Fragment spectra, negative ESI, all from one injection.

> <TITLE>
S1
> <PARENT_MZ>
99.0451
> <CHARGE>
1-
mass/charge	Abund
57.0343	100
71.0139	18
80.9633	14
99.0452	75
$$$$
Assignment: C5H7O2-; most likely C5H8O2 as [M-H]-. No structure assigned. RT 19.3 min. Energy setting: 40.
Ranked candidates for C5H8O2 [M-H]-: penta-1,4-diene-2,4-diol, C=C(O)CC(=C)O, p=0.30; other, p=0.70

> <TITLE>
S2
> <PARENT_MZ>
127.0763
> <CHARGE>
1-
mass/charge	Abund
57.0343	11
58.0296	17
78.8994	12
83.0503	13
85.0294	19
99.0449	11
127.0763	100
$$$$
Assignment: C7H11O2-; most likely C7H12O2 as [M-H]-. No structure assigned. RT 19.2 min. Energy setting: 40.
Ranked candidates for C7H12O2 [M-H]-: Cyclohexanecarboxylic acid, O=C(O)C1CCCCC1, p=0.05; 2,2-dimethyl-4-pentenoic acid, C=CCC(C)(C)C(=O)O, p=0.05; 1,3-dimethylcyclobutane-1-carboxylic acid, CC1CC(C)(C(=O)O)C1, p=0.05; 1,2-dimethylcyclobutane-1-carboxylic acid, CC1CCC1(C)C(=O)O, p=0.04; 2-heptenoic acid, CCCCC=CC(=O)O, p=0.03; other, p=0.78

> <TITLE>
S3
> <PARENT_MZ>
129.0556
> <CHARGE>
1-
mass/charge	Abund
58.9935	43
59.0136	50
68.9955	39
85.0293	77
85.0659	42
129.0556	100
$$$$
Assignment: Ion formula C6H9O3-; adduct and structure open. RT 19.3 min. Energy setting: 40.

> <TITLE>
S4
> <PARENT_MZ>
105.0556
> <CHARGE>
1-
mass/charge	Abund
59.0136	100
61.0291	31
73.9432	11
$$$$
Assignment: C4H9O3-; most likely C4H10O3 as [M-H]-. No structure assigned. RT 19.2 min. Energy setting: 40.
Ranked candidates for C4H10O3 [M-H]-: Diethylene glycol, OCCOCCO, p=0.41; 2-hydroperoxybutan-1-ol, CCC(CO)OO, p=0.18; 1-Deoxy-threitol, CC(O)C(O)CO, p=0.11; other, p=0.30

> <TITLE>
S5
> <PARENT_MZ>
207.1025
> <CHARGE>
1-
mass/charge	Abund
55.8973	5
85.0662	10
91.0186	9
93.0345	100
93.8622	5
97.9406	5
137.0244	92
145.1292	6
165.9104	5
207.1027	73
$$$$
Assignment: C12H15O3-; most likely C12H16O3 as [M-H]-. No structure assigned. RT 19.1 min. Energy setting: 40.
Ranked candidates for C12H16O3 [M-H]-: Isoamyl salicylate, CC(C)CCOC(=O)c1ccccc1O, p=0.35; Amyl salicylate, CCCCCOC(=O)c1ccccc1O, p=0.21; 2-methylbutyl 2-hydroxybenzoate, CCC(C)COC(=O)c1ccccc1O, p=0.04; other, p=0.40

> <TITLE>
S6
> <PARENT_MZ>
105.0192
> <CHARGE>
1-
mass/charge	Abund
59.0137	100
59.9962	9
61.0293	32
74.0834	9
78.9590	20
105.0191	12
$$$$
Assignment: Ion formula C3H5O4-; adduct and structure open. RT 19.3 min. Energy setting: 40.

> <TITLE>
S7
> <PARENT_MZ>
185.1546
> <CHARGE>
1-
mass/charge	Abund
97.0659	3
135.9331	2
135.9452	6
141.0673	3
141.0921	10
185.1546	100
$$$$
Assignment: C11H21O2-; most likely C11H22O2 as [M-H]-. No structure assigned. Class: Fatty Acyls. RT 19.3 min. Energy setting: 40.

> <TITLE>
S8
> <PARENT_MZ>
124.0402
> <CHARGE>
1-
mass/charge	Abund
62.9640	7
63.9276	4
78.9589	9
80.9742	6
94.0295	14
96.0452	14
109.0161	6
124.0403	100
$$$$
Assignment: Ion formula C6H6NO2-; adduct and structure open. RT 19.2 min. Energy setting: 40.

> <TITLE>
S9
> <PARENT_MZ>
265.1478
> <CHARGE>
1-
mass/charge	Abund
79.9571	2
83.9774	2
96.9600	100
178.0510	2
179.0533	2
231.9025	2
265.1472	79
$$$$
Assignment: C12H25O4S-; most likely C12H26O4S as [M-H]-. No structure assigned. Class: Organic sulfuric acids and derivatives. RT 19.1 min. Energy setting: 40.
Ranked candidates for C12H26O4S [M-H]-: Dodecyl sulfate, CCCCCCCCCCCCOS(=O)(=O)O, p=0.30; dodecan-6-yl hydrogen sulfate, CCCCCCC(CCCCC)OS(=O)(=O)O, p=0.06; dodecan-5-yl hydrogen sulfate, CCCCCCCC(CCCC)OS(=O)(=O)O, p=0.05; 7-methylundecyl hydrogen sulfate, CCCCC(C)CCCCCCOS(=O)(=O)O, p=0.04; 2-methylundecyl hydrogen sulfate, CCCCCCCCCC(C)COS(=O)(=O)O, p=0.04; other, p=0.51

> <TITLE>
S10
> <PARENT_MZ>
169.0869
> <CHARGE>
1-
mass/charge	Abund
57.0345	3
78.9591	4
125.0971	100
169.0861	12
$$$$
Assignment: C9H13O3-; most likely C9H14O3 as [M-H]-. No structure assigned. RT 19.2 min. Energy setting: 40.

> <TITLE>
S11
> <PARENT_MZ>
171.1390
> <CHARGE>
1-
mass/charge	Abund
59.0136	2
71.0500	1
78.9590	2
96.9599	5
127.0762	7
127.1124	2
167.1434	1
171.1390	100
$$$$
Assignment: C10H19O2-; most likely C10H20O2 as [M-H]-. No structure assigned. RT 19.3 min. Energy setting: 40.

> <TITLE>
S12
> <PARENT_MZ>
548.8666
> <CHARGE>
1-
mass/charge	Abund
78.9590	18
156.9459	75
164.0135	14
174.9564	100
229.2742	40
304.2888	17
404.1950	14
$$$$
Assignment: No confident match or formula. RT 19.2 min. Energy setting: 40.

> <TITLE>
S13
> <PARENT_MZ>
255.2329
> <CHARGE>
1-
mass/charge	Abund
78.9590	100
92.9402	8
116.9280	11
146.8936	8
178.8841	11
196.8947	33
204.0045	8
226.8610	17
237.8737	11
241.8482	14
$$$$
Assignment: Unassigned. RT 19.2 min. Energy setting: 40.

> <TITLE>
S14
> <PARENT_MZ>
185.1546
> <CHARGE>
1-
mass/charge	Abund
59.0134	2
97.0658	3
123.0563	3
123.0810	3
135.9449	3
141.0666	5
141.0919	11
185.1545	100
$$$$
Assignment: C11H21O2-; most likely C11H22O2 as [M-H]-. No structure assigned. RT 19.1 min. Energy setting: 40.

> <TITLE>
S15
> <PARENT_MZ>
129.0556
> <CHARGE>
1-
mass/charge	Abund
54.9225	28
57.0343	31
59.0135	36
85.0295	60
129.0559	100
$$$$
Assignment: Ion formula C6H9O3-; adduct and structure open. RT 19.1 min. Energy setting: 40.

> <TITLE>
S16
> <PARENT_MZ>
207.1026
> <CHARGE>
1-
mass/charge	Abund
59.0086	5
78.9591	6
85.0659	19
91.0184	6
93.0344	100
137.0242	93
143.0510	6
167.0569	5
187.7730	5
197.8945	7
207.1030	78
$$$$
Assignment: C12H15O3-; most likely C12H16O3 as [M-H]-. No structure assigned. RT 19.3 min. Energy setting: 40.
Ranked candidates for C12H16O3 [M-H]-: Isoamyl salicylate, CC(C)CCOC(=O)c1ccccc1O, p=0.36; Amyl salicylate, CCCCCOC(=O)c1ccccc1O, p=0.21; 2-methylbutyl 2-hydroxybenzoate, CCC(C)COC(=O)c1ccccc1O, p=0.04; other, p=0.39

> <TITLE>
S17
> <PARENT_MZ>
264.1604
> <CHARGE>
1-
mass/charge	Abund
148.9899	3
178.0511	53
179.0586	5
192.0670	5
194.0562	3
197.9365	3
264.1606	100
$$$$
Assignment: C15H22NO3-; most likely C15H23NO3 as [M-H]-. No structure assigned. RT 19.2 min. Energy setting: 40.

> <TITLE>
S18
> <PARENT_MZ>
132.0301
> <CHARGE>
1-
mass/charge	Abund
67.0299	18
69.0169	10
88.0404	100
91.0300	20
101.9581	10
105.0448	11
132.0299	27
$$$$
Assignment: Ion formula C4H6NO4-; adduct and structure open. RT 19.3 min. Energy setting: 40.

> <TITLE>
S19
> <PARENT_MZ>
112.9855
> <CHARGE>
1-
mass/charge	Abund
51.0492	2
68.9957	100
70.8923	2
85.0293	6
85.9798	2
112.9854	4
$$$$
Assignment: C2F3O2-; most likely C2HF3O2 as [M-H]-. No structure assigned. RT 19.2 min. Energy setting: 40.
Ranked candidates for C2HF3O2 [M-H]-: Trifluoroacetic acid, O=C(O)C(F)(F)F, p=0.29; 2,2-difluoro-2-hydroxyacetyl fluoride, O=C(F)C(O)(F)F, p=0.04; other, p=0.67

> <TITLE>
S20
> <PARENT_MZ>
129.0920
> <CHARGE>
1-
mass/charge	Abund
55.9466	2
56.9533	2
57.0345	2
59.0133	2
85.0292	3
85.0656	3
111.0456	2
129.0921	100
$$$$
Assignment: C7H13O2-; most likely C7H14O2 as [M-H]-. No structure assigned. RT 19.2 min. Energy setting: 40.

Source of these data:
MS platform: Thermo Q Exactive HF-X Orbitrap
Study design: Untargeted metabolomics of mouse cortex and hippocampus compares normal daily sleep, rebound sleep after gentle sleep deprivation, and sickness sleep after LPS injection. All samples were collected at the same time of day to remove circadian effects.
Run type: pooled QC
Method: data-dependent MS/MS, negative mode
Sample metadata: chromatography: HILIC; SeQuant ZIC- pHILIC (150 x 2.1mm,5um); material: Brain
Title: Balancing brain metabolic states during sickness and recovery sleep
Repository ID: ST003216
